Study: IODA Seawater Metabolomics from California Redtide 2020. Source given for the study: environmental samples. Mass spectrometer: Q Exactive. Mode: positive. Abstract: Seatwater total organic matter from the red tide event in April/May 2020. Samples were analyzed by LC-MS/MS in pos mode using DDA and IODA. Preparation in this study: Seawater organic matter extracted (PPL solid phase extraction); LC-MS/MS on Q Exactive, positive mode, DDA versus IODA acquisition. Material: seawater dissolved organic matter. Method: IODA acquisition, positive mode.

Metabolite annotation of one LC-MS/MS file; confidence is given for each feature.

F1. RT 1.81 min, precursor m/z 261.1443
79.055 | 80 <C6H7+ loss of C5H14N2O5>
81.070 | 576 <C6H9+ loss of C5H12N2O5>
83.061 | 92 <C4H7N2+ loss of C7H14O5>
84.045 | 691 <C4H6NO+ loss of C7H15NO4>
85.029 | 31
85.048 | 47
85.065 | 160 <C5H9O+ loss of C6H12N2O4>
86.097 | 944 <C5H12N+ loss of C6H9NO5>
87.045 | 44 <C4H7O2+ loss of C7H14N2O3>
87.100 | 101
101.060 | 67 <C5H9O2+ loss of C6H12N2O3>
102.055 | 124 <C4H8NO2+ loss of C7H13NO3>
109.065 | 258 <C7H9O+ loss of C4H12N2O4>
117.037 | 239
120.081 | 49 <C8H10N+ loss of C3H11NO5>
127.075 | 376 <C7H11O2+ loss of C4H10N2O3>
129.066 | 132 <C5H9N2O2+ loss of C6H12O3>
132.102 | 886 <C6H14NO2+ loss of C5H7NO3>
133.106 | 81
141.066 | 87 <C6H9N2O2+ loss of C5H12O3>
143.118 | 63 <C7H15N2O+ loss of C4H6O4>
144.122 | 100
197.128 | 1000 <C10H17N2O2+ loss of CH2O2 + H2O>
198.132 | 150
225.123 | 89 <C11H17N2O3+ loss of 2 H2O>
243.134 | 618 <C11H19N2O4+ loss of H2O>
243.154 | 293
244.137 | 158
Call: Ion C11H21N2O5+, likely [M+H]+ of C11H20N2O5; structure open. Likely class: Carboxylic acids and derivatives. (p = 0.95).
Candidates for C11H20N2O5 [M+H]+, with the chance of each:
- glutamylisoleucine, CCC(C)C(NC(=O)C(N)CCC(=O)O)C(=O)O, p=43%
- Glu-Leu, CC(C)CC(NC(=O)C(N)CCC(=O)O)C(=O)O, p=3%
- gamma-Glu-Ile, CCC(C)C(NC(=O)CCC(N)C(=O)O)C(=O)O, p=3%
- other, p=51%

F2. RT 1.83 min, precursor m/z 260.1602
83.061 | 364 <C4H7N2+ loss of C7H15NO4>
84.045 | 329 <C4H6NO+ loss of C7H16N2O3>
86.097 | 708 <C5H12N+ loss of C6H10N2O4>
101.071 | 105 <C4H9N2O+ loss of C7H13NO3>
129.066 | 90 <C5H9N2O2+ loss of C6H13NO2>
129.102 | 20
132.102 | 425 <C6H14NO2+ loss of C5H8N2O2>
141.066 | 45 <C6H9N2O2+ loss of C5H13NO2>
143.118 | 533 <C7H15N2O+ loss of C4H7NO3>
171.113 | 95 <C8H15N2O2+ loss of C3H7NO2>
196.144 | 163 <C10H18N3O+ loss of CH2O2 + H2O>
197.128 | 462 <C10H17N2O2+ loss of CH5NO2>
225.123 | 39
242.150 | 1000 <C11H20N3O3+ loss of H2O>
243.134 | 402 <C11H19N2O4+ loss of NH3>
260.161 | 41 <C11H22N3O4+ precursor>
Call: Ion C11H22N3O4+, likely [M+H]+ of C11H21N3O4; structure open. Likely class: Carboxylic acids and derivatives. (p = 0.99).
Candidates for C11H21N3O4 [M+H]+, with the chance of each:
- Gln-Ile, CCC(C)C(NC(=O)C(N)CCC(N)=O)C(=O)O, p=10%
- Gln-Leu, CC(C)CC(NC(=O)C(N)CCC(N)=O)C(=O)O, p=6%
- other, p=84%

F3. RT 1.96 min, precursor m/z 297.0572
78.968 | 991 <CH3S2+>
84.045 | 541 <C4H6NO+>
84.081 | 38
86.097 | 54 <C5H12N+>
120.012 | 214 <C3H6NO2S+ loss of C6H11NO3S>
120.081 | 33
122.009 | 89
129.102 | 32
130.050 | 278 <C5H8NO3+ loss of C4H9NO2S2>
132.978 | 22
150.988 | 1000 <C4H7O2S2+ loss of C5H10N2O3>
168.015 | 696 <C4H10NO2S2+ loss of C5H7NO3>
186.022 | 91 <C7H8NO3S+ loss of C2H9NO2S>
232.027 | 67 <C8H10NO5S+ loss of CH7NS>
234.025 | 78 <C8H12NO3S2+ loss of CH5NO2>
249.054 | 45 <C8H13N2O5S+ loss of CH4S>
280.031 | 87 <C9H14NO5S2+ loss of NH3>
297.056 | 115 <C9H17N2O5S2+ precursor>
Call: Ion C9H17N2O5S2+, likely [M+H]+ of C9H16N2O5S2; structure open. Likely class: Carboxylic acids and derivatives. (p = 1.00).
Candidates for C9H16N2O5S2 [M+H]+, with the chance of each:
- CSSCC(NC(=O)CCC(N)C(=O)O)C(=O)O (in silico), p=22%
- other, p=78%

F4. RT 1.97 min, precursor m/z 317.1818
75.056 | 601 <C2H7N2O+>
84.045 | 219 <C4H6NO+>
84.081 | 98 <C5H10N+>
86.097 | 1000 <C5H12N+>
87.056 | 64 <C3H7N2O+>
113.071 | 61 <C5H9N2O+>
116.071 | 89 <C5H10NO2+>
124.039 | 113 <C6H6NO2+ loss of C7H19N3O3>
129.066 | 302 <C5H9N2O2+ loss of C8H16N2O3>
129.102 | 126 <C6H13N2O+ loss of C7H12N2O4>
132.102 | 168 <C6H14NO2+ loss of C7H11N3O3>
141.066 | 296 <C6H9N2O2+ loss of C7H16N2O3>
143.118 | 128 <C7H15N2O+ loss of C6H10N2O4>
152.034 | 306 <C7H6NO3+ loss of C6H19N3O2>
158.092 | 231 <C6H12N3O2+ loss of C7H13NO3>
169.061 | 624 <C7H9N2O3+ loss of C6H16N2O2>
186.087 | 656 <C7H12N3O3+ loss of C6H13NO2>
197.128 | 111 <C10H17N2O2+ loss of C3H8N2O3>
200.139 | 59 <C9H18N3O2+ loss of C4H7NO3>
203.102 | 68 <C8H15N2O4+ loss of C5H10N2O>
203.139 | 65 <C9H19N2O3+ loss of C4H6N2O2>
204.106 | 112
237.123 | 90 <C12H17N2O3+ loss of CH8N2O2>
243.134 | 168 <C11H19N2O4+ loss of C2H6N2O>
254.150 | 86 <C12H20N3O3+ loss of CH5NO2>
283.129 | 124
299.171 | 69
300.155 | 64 <C13H22N3O5+ loss of NH3>
Call: Ion C13H25N4O5+, likely [M+H]+ of C13H24N4O5; structure open. (p = 0.97).
Candidates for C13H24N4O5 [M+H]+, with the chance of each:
- Gly-Gln-Leu, CC(C)CC(NC(=O)C(CCC(N)=O)NC(=O)CN)C(=O)O, p=24%
- Gly-Gln-Ile, CCC(C)C(NC(=O)C(CCC(N)=O)NC(=O)CN)C(=O)O, p=4%
- other, p=72%

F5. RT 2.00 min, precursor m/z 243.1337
84.045 | 620 <C4H6NO+ loss of C7H13NO3>
84.081 | 42 <C5H10N+ loss of C6H9NO4>
86.097 | 1000 <C5H12N+ loss of C6H7NO4>
100.113 | 66 <C6H14N+ loss of C5H5NO4>
116.071 | 24 <C5H10NO2+ loss of C6H9NO2>
129.066 | 76 <C5H9N2O2+ loss of C6H10O2>
129.102 | 44
132.102 | 609 <C6H14NO2+ loss of C5H5NO2>
141.066 | 67
175.119 | 27
197.128 | 550 <C10H17N2O2+ loss of CH2O2>
225.124 | 31 <C11H17N2O3+ loss of H2O>
243.134 | 245 <C11H19N2O4+ precursor>
Call: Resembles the [M+H]+ spectrum of Pyroglutamylvaline (CC(C)C(NC(=O)C1CCC(=O)N1)C(=O)O, m/z 229.1183); the precursor differs by +CH2. 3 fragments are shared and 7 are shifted. Formula C11H18N2O4, [M+H]+. Most simply one more CH2 (methylated form or homolog), position undetermined. Treat the relationship as a lead only. Possibly an in-source product of F4.

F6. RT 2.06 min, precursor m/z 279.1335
84.045 | 26
84.081 | 61 <C5H10N+ loss of C9H9NO4>
86.061 | 41 <C4H8NO+ loss of C10H11NO3>
86.097 | 79 <C5H12N+ loss of C9H7NO4>
91.055 | 69 <C7H7+ loss of C7H12N2O4>
114.055 | 43 <C5H8NO2+ loss of C9H11NO2>
116.071 | 971 <C5H10NO2+ loss of C9H9NO2>
119.049 | 77 <C8H7O+ loss of C6H12N2O3>
120.081 | 294 <C8H10N+ loss of C6H9NO4>
121.065 | 22
129.102 | 40
132.066 | 313 <C5H10NO3+ loss of C9H9NO>
136.076 | 1000 <C8H10NO+ loss of C6H9NO3>
141.102 | 38
147.044 | 40
169.134 | 27
215.139 | 94
233.132 | 31
261.123 | 31
262.107 | 42 <C14H16NO4+ loss of NH3>
279.133 | 335 <C14H19N2O4+ precursor>
Call: Ion C14H19N2O4+, likely [M+H]+ of C14H18N2O4; structure open. Likely class: Carboxylic acids and derivatives. (p = 0.96).
Candidates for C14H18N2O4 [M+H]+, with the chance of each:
- tyrosyl-proline, NC(Cc1ccc(O)cc1)C(=O)N1CCCC1C(=O)O, p=13%
- NC(Cc1ccccc1)C(=O)N1CC(O)CC1C(=O)O, p=11%
- other, p=76%

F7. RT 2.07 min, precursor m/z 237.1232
84.081 | 43 <C5H10N+ loss of C7H7NO3>
86.097 | 65 <C5H12N+ loss of C7H5NO3>
91.055 | 28
93.070 | 30
120.081 | 1000 <C8H10N+ loss of C4H7NO3>
129.102 | 39
147.113 | 20
166.086 | 508 <C9H12NO2+ loss of C3H5NO>
191.118 | 35
237.124 | 105 <C12H17N2O3+ precursor>
Call: Ion C12H17N2O3+, likely [M+H]+ of C12H16N2O3; structure open. Likely class: Carboxylic acids and derivatives. (p = 0.99).
Candidates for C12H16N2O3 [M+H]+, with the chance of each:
- Ala-phe, CC(N)C(=O)NC(Cc1ccccc1)C(=O)O, p=30%
- other, p=70%

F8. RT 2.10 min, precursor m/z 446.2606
84.045 | 68 <C4H6NO+>
84.081 | 52 <C5H10N+>
86.097 | 1000 <C5H12N+>
101.071 | 151 <C4H9N2O+>
106.050 | 87 <C3H8NO3+>
129.066 | 174 <C5H9N2O2+>
129.102 | 107 <C6H13N2O+>
133.061 | 38
143.118 | 45 <C7H15N2O+>
145.061 | 33
157.134 | 40
159.076 | 58 <C6H11N2O3+>
171.113 | 86 <C8H15N2O2+>
185.165 | 654 <C10H21N2O+>
197.128 | 45 <C10H17N2O2+>
199.180 | 45 <C11H23N2O+>
201.123 | 36
213.160 | 246 <C11H21N2O2+>
216.098 | 178 <C8H14N3O4+>
220.093 | 35
228.134 | 47 <C10H18N3O3+>
234.108 | 50 <C8H16N3O5+>
242.150 | 108 <C11H20N3O3+>
244.092 | 47 <C9H14N3O5+>
270.181 | 201 <C13H24N3O3+ loss of C6H12N2O4>
313.222 | 70
341.218 | 70 <C16H29N4O4+ loss of C3H7NO3>
446.258 | 46 <C19H36N5O7+ precursor>
Call: Ion C19H36N5O7+, likely [M+H]+ of C19H35N5O7; structure open. Likely class: Polypeptides. (p = 0.99)

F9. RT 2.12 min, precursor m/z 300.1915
84.045 | 22
84.081 | 23
86.097 | 305 <C5H12N+>
89.060 | 27
90.055 | 31
98.060 | 21
116.071 | 265 <C5H10NO2+ loss of C9H16N2O2>
157.133 | 51 <C8H17N2O+ loss of C6H9NO3>
183.113 | 55 <C9H15N2O2+ loss of C5H11NO2>
183.149 | 237 <C10H19N2O+ loss of C4H7NO3>
185.128 | 26
187.108 | 1000 <C8H15N2O3+ loss of C6H11NO>
203.139 | 29
211.144 | 141 <C11H19N2O2+ loss of C3H7NO2>
229.154 | 30
300.191 | 160 <C14H26N3O4+ precursor>
Call: Ion C14H26N3O4+, likely [M+H]+ of C14H25N3O4; structure open. (p = 1.00)

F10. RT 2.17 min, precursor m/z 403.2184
84.045 | 86 <C4H6NO+>
84.081 | 83 <C5H10N+>
86.097 | 1000 <C5H12N+>
102.055 | 81 <C4H8NO2+>
115.087 | 41 <C5H11N2O+>
129.102 | 103 <C6H13N2O+>
130.050 | 38
143.081 | 37
143.118 | 37
148.060 | 89 <C5H10NO4+>
155.081 | 66 <C7H11N2O2+>
157.097 | 39
157.134 | 94 <C8H17N2O+>
171.149 | 81 <C9H19N2O+>
173.092 | 179 <C7H13N2O3+>
185.129 | 47 <C9H17N2O2+>
185.165 | 156 <C10H21N2O+>
187.108 | 43 <C8H15N2O3+>
191.103 | 40
197.129 | 37
199.144 | 55 <C10H19N2O2+>
201.087 | 212 <C8H13N2O4+>
203.139 | 139 <C9H19N2O3+>
205.118 | 39
213.160 | 70 <C11H21N2O2+ loss of C6H10N2O5>
215.139 | 65 <C10H19N2O3+ loss of C7H12N2O4>
219.098 | 37
261.144 | 86 <C11H21N2O5+ loss of C6H10N2O2>
Call: Ion C17H31N4O7+, likely [M+H]+ of C17H30N4O7; structure open. Likely class: Polypeptides. (p = 0.95)

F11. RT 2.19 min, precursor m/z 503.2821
84.045 | 52 <C4H6NO+>
86.097 | 991 <C5H12N+>
101.071 | 100 <C4H9N2O+>
110.072 | 98 <C5H8N3+>
129.066 | 85 <C5H9N2O2+>
129.102 | 82 <C6H13N2O+>
143.118 | 54 <C7H15N2O+>
145.061 | 178 <C5H9N2O3+>
159.076 | 86 <C6H11N2O3+>
163.071 | 524 <C5H11N2O4+>
171.113 | 150 <C8H15N2O2+>
185.165 | 1000 <C10H21N2O+>
186.087 | 79 <C7H12N3O3+>
197.129 | 60 <C10H17N2O2+>
213.160 | 391 <C11H21N2O2+>
216.098 | 187 <C8H14N3O4+>
228.134 | 48 <C10H18N3O3+>
230.077 | 47 <C8H12N3O5+>
239.175 | 58 <C13H23N2O2+>
242.150 | 92 <C11H20N3O3+>
270.181 | 502 <C13H24N3O3+>
273.119 | 316 <C10H17N4O5+>
291.130 | 98 <C10H19N4O6+>
313.223 | 156 <C15H29N4O3+ loss of C6H10N2O5>
339.201 | 49 <C15H31O8+ loss of C6H8N6>
341.218 | 168
485.271 | 61 <C21H37N6O7+ loss of H2O>
503.283 | 86 <C21H39N6O8+ precursor>
Call: Ion C21H39N6O8+, likely [M+H]+ of C21H38N6O8; structure open. Likely class: Polypeptides. (p = 0.98)

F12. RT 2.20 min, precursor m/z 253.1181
84.081 | 31 <C5H10N+ loss of C7H7NO4>
87.056 | 36 <C3H7N2O+ loss of C9H10O3>
105.070 | 37 <C8H9+ loss of C4H8N2O4>
109.065 | 30
120.081 | 908 <C8H10N+ loss of C4H7NO4>
129.102 | 23 <C6H13N2O+ loss of C6H4O3>
131.049 | 24 <C9H7O+ loss of C3H10N2O3>
144.081 | 28 <C10H10N+ loss of C2H7NO4>
149.060 | 22 <C9H9O2+ loss of C3H8N2O2>
151.075 | 20
162.091 | 50 <C10H12NO+ loss of C2H5NO3>
166.086 | 1000 <C9H12NO2+ loss of C3H5NO2>
207.113 | 265 <C11H15N2O2+ loss of CH2O2>
235.108 | 64 <C12H15N2O3+ loss of H2O>
253.118 | 175 <C12H17N2O4+ precursor>
Call: Tentative: Ser-phe (C12H16N2O4, [M+H]+), NC(CO)C(=O)NC(Cc1ccccc1)C(=O)O, or a close isomer.

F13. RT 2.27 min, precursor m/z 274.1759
84.045 | 48 <C4H6NO+ loss of C8H18N2O3>
84.081 | 59 <C5H10N+ loss of C7H14N2O4>
86.097 | 595 <C5H12N+ loss of C7H12N2O4>
110.072 | 31
115.087 | 963 <C5H11N2O+ loss of C7H13NO3>
118.086 | 101 <C5H12NO2+ loss of C7H12N2O2>
120.081 | 22
129.102 | 1000 <C6H13N2O+ loss of C6H11NO3>
132.102 | 488 <C6H14NO2+ loss of C6H10N2O2>
143.081 | 564 <C6H11N2O2+ loss of C6H13NO2>
144.065 | 90 <C6H10NO3+ loss of C6H14N2O>
157.097 | 198 <C7H13N2O2+ loss of C5H11NO2>
157.133 | 80 <C8H17N2O+ loss of C4H7NO3>
161.092 | 109 <C6H13N2O3+ loss of C6H11NO>
203.139 | 225 <C9H19N2O3+ loss of C3H5NO>
220.060 | 23
274.178 | 52 <C12H24N3O4+ precursor>
Call: Ion C12H24N3O4+, likely [M+H]+ of C12H23N3O4; structure open. (p = 0.97)

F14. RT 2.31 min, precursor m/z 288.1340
83.061 | 26
84.045 | 31
84.081 | 65 <C5H10N+>
86.097 | 140 <C5H12N+>
91.055 | 77 <C7H7+ loss of C8H11N3O3>
109.076 | 268 <C6H9N2+ loss of C9H9NO3>
112.076 | 36
118.086 | 51 <C5H12NO2+ loss of C10H6N2O>
124.087 | 1000 <C6H10N3+ loss of C9H8O3>
126.103 | 64 <C6H12N3+ loss of C9H6O3>
129.102 | 63 <C6H13N2O+ loss of C9H5NO2>
143.118 | 659
153.066 | 35
170.092 | 537 <C7H12N3O2+ loss of C8H6O>
171.113 | 216
185.165 | 27
189.123 | 38
242.129 | 263 <C14H16N3O+ loss of CH2O2>
244.145 | 51 <C14H18N3O+ loss of CO2>
270.123 | 58 <C15H16N3O2+ loss of H2O>
288.134 | 617 <C15H18N3O3+ precursor>
Call: The ion is C15H18N3O3+. Likely class: Carboxylic acids and derivatives. (p = 0.99)

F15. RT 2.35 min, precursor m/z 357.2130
84.045 | 535 <C4H6NO+>
84.081 | 192 <C5H10N+>
86.097 | 1000 <C5H12N+>
116.071 | 306 <C5H10NO2+>
118.087 | 145 <C5H12NO2+>
129.066 | 401 <C5H9N2O2+>
129.102 | 441 <C6H13N2O+>
131.118 | 239 <C6H15N2O+>
141.102 | 640 <C7H13N2O+>
143.118 | 100 <C7H15N2O+>
155.081 | 116 <C7H11N2O2+>
169.097 | 628 <C8H13N2O2+ loss of C8H16N2O3>
171.113 | 102 <C8H15N2O2+ loss of C8H14N2O3>
173.092 | 258 <C7H13N2O3+ loss of C9H16N2O2>
183.113 | 123 <C9H15N2O2+ loss of C7H14N2O3>
183.149 | 134 <C10H19N2O+ loss of C6H10N2O4>
187.108 | 244 <C8H15N2O3+ loss of C8H14N2O2>
189.123 | 123 <C8H17N2O3+ loss of C8H12N2O2>
209.092 | 118 <C10H13N2O3+ loss of C6H16N2O2>
212.103 | 111 <C9H14N3O3+ loss of C7H15NO2>
225.123 | 104 <C11H17N2O3+ loss of C5H12N2O2>
240.098 | 254 <C10H14N3O4+ loss of C6H15NO>
240.135 | 129 <C11H18N3O3+ loss of C5H11NO2>
242.150 | 265 <C11H20N3O3+ loss of C5H9NO2>
244.129 | 88 <C10H18N3O4+ loss of C6H11NO>
286.176 | 276 <C13H24N3O4+ loss of C3H5NO>
339.202 | 125 <C16H27N4O4+ loss of H2O>
357.213 | 228 <C16H29N4O5+ precursor>
Call: Ion C16H29N4O5+, likely [M+H]+ of C16H28N4O5; structure open. (p = 0.98)

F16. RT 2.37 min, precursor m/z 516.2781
83.061 | 303 <C4H7N2+>
84.045 | 1000 <C4H6NO+>
86.097 | 411 <C5H12N+>
101.071 | 701 <C4H9N2O+>
116.071 | 160 <C5H10NO2+>
128.082 | 563 <C5H10N3O+>
129.066 | 716 <C5H9N2O2+>
132.102 | 138 <C6H14NO2+>
146.092 | 182 <C5H12N3O2+>
195.076 | 122 <C9H11N2O3+>
197.128 | 302 <C10H17N2O2+>
211.119 | 361 <C9H15N4O2+>
212.103 | 194 <C9H14N3O3+>
222.087 | 198 <C10H12N3O3+>
223.071 | 156 <C10H11N2O4+>
229.154 | 135 <C11H21N2O3+>
239.114 | 734
240.098 | 924 <C10H14N3O4+>
242.150 | 582 <C11H20N3O3+>
243.134 | 458 <C11H19N2O4+>
257.124 | 296
260.160 | 219 <C11H22N3O4+>
351.130 | 159
367.172 | 127 <C15H23N6O5+ loss of C6H15NO3>
368.156 | 467 <C15H22N5O6+ loss of C6H16N2O2>
419.192 | 118 <C20H27N4O6+ loss of CH11N3O2>
481.241 | 111 <C21H33N6O7+ loss of H2O + NH3>
498.266 | 552 <C21H36N7O7+ loss of H2O>
Call: Ion C21H38N7O8+, likely [M+H]+ of C21H37N7O8; structure open. Likely class: Polypeptides. (p = 0.98).
Candidates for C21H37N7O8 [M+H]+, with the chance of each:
- CC(C)CC(NC(=O)C(CCC(N)=O)NC(=O)C(CCC(N)=O)NC(=O)C(N)CCC(N)=O)C(=O)O (in silico), p=7%
- CCC(C)C(NC(=O)C(CCC(N)=O)NC(=O)C(CCC(N)=O)NC(=O)C(N)CCC(N)=O)C(=O)O (in silico), p=5%
- other, p=88%

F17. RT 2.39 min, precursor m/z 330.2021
84.045 | 51 <C4H6NO+>
84.081 | 83 <C5H10N+>
86.097 | 448 <C5H12N+>
98.061 | 29
101.071 | 20
102.055 | 27
116.071 | 360 <C5H10NO2+>
120.066 | 27
129.102 | 79 <C6H13N2O+>
130.050 | 27
142.123 | 58 <C8H16NO+ loss of C7H12N2O4>
171.113 | 34
183.149 | 178 <C10H19N2O+ loss of C5H9NO4>
187.144 | 163 <C9H19N2O2+ loss of C6H9NO3>
199.108 | 102 <C9H15N2O3+ loss of C6H13NO2>
211.144 | 162 <C11H19N2O2+ loss of C4H9NO3>
215.139 | 81 <C10H19N2O3+ loss of C5H9NO2>
217.118 | 1000 <C9H17N2O4+ loss of C6H11NO>
227.102 | 20
229.155 | 63 <C11H21N2O3+ loss of C4H7NO2>
243.134 | 46 <C11H19N2O4+ loss of C4H9NO>
312.192 | 59 <C15H26N3O4+ loss of H2O>
330.203 | 167 <C15H28N3O5+ precursor>
Call: Ion C15H28N3O5+, likely [M+H]+ of C15H27N3O5; structure open. Likely class: Carboxylic acids and derivatives. (p = 0.96).
Candidates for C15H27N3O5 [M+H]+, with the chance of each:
- Ile-Pro-Thr, CCC(C)C(N)C(=O)N1CCCC1C(=O)NC(C(=O)O)C(C)O, p=30%
- Leu-Pro-Thr, CC(C)CC(N)C(=O)N1CCCC1C(=O)NC(C(=O)O)C(C)O, p=17%
- other, p=53%

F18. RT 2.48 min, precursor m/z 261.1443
81.034 | 24
81.070 | 49
84.045 | 399 <C4H6NO+ loss of C7H15NO4>
84.081 | 43
86.061 | 28 <C4H8NO+ loss of C7H13NO4>
86.097 | 1000 <C5H12N+ loss of C6H9NO5>
95.086 | 29
101.060 | 35
102.055 | 30 <C4H8NO2+ loss of C7H13NO3>
104.053 | 23
120.081 | 55
123.081 | 22
129.102 | 45
130.050 | 153 <C5H8NO3+ loss of C6H13NO2>
132.102 | 681 <C6H14NO2+ loss of C5H7NO3>
133.032 | 26
136.076 | 24
142.050 | 35 <C6H8NO3+ loss of C5H13NO2>
150.058 | 41
167.081 | 63
170.117 | 20 <C9H16NO2+ loss of C2H5NO3>
197.129 | 22
198.112 | 183 <C10H16NO3+ loss of CH5NO2>
213.087 | 42
243.112 | 55
243.134 | 20 <C11H19N2O4+ loss of H2O>
244.118 | 152 <C11H18NO5+ loss of NH3>
Call: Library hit: gamma-Glutamylleucine; C11H20N2O5; [M+H]+; CC(C)CC(NC(=O)CCC(N)C(=O)O)C(=O)O. Isomers are not excluded. Belongs to Organic acids and derivatives / Carboxylic acids and derivatives.

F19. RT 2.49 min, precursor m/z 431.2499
84.045 | 108 <C4H6NO+>
84.081 | 121 <C5H10N+>
86.097 | 1000 <C5H12N+>
102.055 | 59 <C4H8NO2+>
116.071 | 50 <C5H10NO2+>
129.102 | 141 <C6H13N2O+>
130.050 | 100 <C5H8NO3+>
143.118 | 120 <C7H15N2O+>
147.076 | 101 <C5H11N2O3+>
148.061 | 232 <C5H10NO4+>
157.134 | 115 <C8H17N2O+>
171.113 | 80 <C8H15N2O2+>
171.149 | 361 <C9H19N2O+>
173.128 | 52 <C8H17N2O2+>
185.129 | 106 <C9H17N2O2+>
185.165 | 403 <C10H21N2O+>
188.071 | 84 <C11H10NO2+>
199.144 | 264 <C10H19N2O2+>
199.181 | 110 <C11H23N2O+>
201.087 | 169 <C8H13N2O4+>
203.103 | 52 <C8H15N2O4+>
213.160 | 238 <C11H21N2O2+>
217.118 | 52 <C9H17N2O4+>
219.098 | 260 <C8H15N2O5+>
227.175 | 52 <C12H23N2O2+>
231.097 | 105 <C9H15N2O5+>
233.113 | 255 <C9H17N2O5+ loss of C10H18N2O2>
284.196 | 55 <C14H26N3O3+ loss of C5H9NO4>
Call: Ion C19H35N4O7+, likely [M+H]+ of C19H34N4O7; structure open. (p = 0.93)

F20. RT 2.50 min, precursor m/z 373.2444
84.045 | 159 <C4H6NO+>
84.081 | 161 <C5H10N+>
86.097 | 1000 <C5H12N+>
101.071 | 46 <C4H9N2O+>
102.055 | 38
116.071 | 48 <C5H10NO2+>
129.102 | 181 <C6H13N2O+>
130.050 | 387 <C5H8NO3+>
130.086 | 34
136.076 | 46 <C8H10NO+>
143.118 | 54 <C7H15N2O+>
147.076 | 573 <C5H11N2O3+>
147.113 | 41 <C6H15N2O2+>
157.097 | 54 <C7H13N2O2+>
161.092 | 104 <C6H13N2O3+>
171.149 | 113 <C9H19N2O+>
173.092 | 120 <C7H13N2O3+>
173.128 | 38
175.107 | 49
185.092 | 40 <C8H13N2O3+ loss of C9H20N2O2>
185.165 | 267 <C10H21N2O+ loss of C7H12N2O4>
199.144 | 71 <C10H19N2O2+ loss of C7H14N2O3>
199.181 | 232 <C11H23N2O+ loss of C6H10N2O4>
203.103 | 111 <C8H15N2O4+ loss of C9H18N2O>
213.160 | 126 <C11H21N2O2+ loss of C6H12N2O3>
227.175 | 65 <C12H23N2O2+ loss of C5H10N2O3>
260.160 | 85 <C11H22N3O4+ loss of C6H11NO>
285.145 | 39
Call: Ion C17H33N4O5+, likely [M+H]+ of C17H32N4O5; structure open. (p = 0.99)

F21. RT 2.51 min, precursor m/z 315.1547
84.045 | 31 <C4H6NO+>
84.081 | 63 <C5H10N+>
86.097 | 142 <C5H12N+>
110.072 | 12
116.071 | 91 <C5H10NO2+ loss of C9H13NO4>
117.075 | 34
129.102 | 72 <C6H13N2O+ loss of C8H10O5>
130.087 | 16 <C6H12NO2+ loss of C8H11NO4>
143.118 | 19 <C7H15N2O+ loss of C7H8O5>
147.113 | 15 <C6H15N2O2+ loss of C8H8O4>
149.071 | 19 <C8H9N2O+ loss of C6H14O5>
150.079 | 125 <C8H10N2O+•>
155.081 | 40 <C7H11N2O2+ loss of C7H12O4>
163.087 | 54 <C9H11N2O+ loss of C5H12O5>
171.149 | 29 <C9H19N2O+ loss of C5H4O5>
172.153 | 41
194.069 | 20 <C9H10N2O3+•>
199.071 | 27 <C8H11N2O4+ loss of C6H12O2>
200.147 | 19
209.092 | 152 <C10H13N2O3+ loss of C4H10O3>
215.139 | 20 <C10H19N2O3+ loss of C4H4O3>
216.142 | 36
227.102 | 12 <C10H15N2O4+ loss of C4H8O2>
245.114 | 14 <C10H17N2O5+ loss of C4H6O>
256.142 | 167 <C12H20N2O4+•>
269.150 | 14 <C13H21N2O4+ loss of CH2O2>
300.132 | 71 <C13H20N2O6+•>
315.155 | 1000 <C14H23N2O6+ precursor>
Call: Tentative composition C14H23N2O6+. (p = 0.65)

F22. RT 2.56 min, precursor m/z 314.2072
84.045 | 36
84.081 | 54 <C5H10N+>
86.097 | 181 <C5H12N+>
87.044 | 23
98.060 | 24
103.039 | 23
110.072 | 31
116.071 | 630 <C5H10NO2+ loss of C10H18N2O2>
117.037 | 40
126.066 | 20
129.102 | 56 <C6H13N2O+ loss of C9H15NO3>
132.102 | 30
143.118 | 21
169.134 | 235 <C9H17N2O+ loss of C6H11NO3>
171.149 | 417 <C9H19N2O+ loss of C6H9NO3>
197.128 | 161 <C10H17N2O2+ loss of C5H11NO2>
199.144 | 173 <C10H19N2O2+ loss of C5H9NO2>
215.139 | 1000 <C10H19N2O3+ loss of C5H9NO>
250.127 | 22
314.206 | 151 <C15H28N3O4+ precursor>
Call: Ion C15H28N3O4+, likely [M+H]+ of C15H27N3O4; structure open. Likely class: Carboxylic acids and derivatives. (p = 0.99).
Candidates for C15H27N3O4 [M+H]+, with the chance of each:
- Val-Val-Pro, CC(C)C(N)C(=O)NC(C(=O)N1CCCC1C(=O)O)C(C)C, p=30%
- Val-Pro-Val, CC(C)C(N)C(=O)N1CCCC1C(=O)NC(C(=O)O)C(C)C, p=4%
- other, p=66%
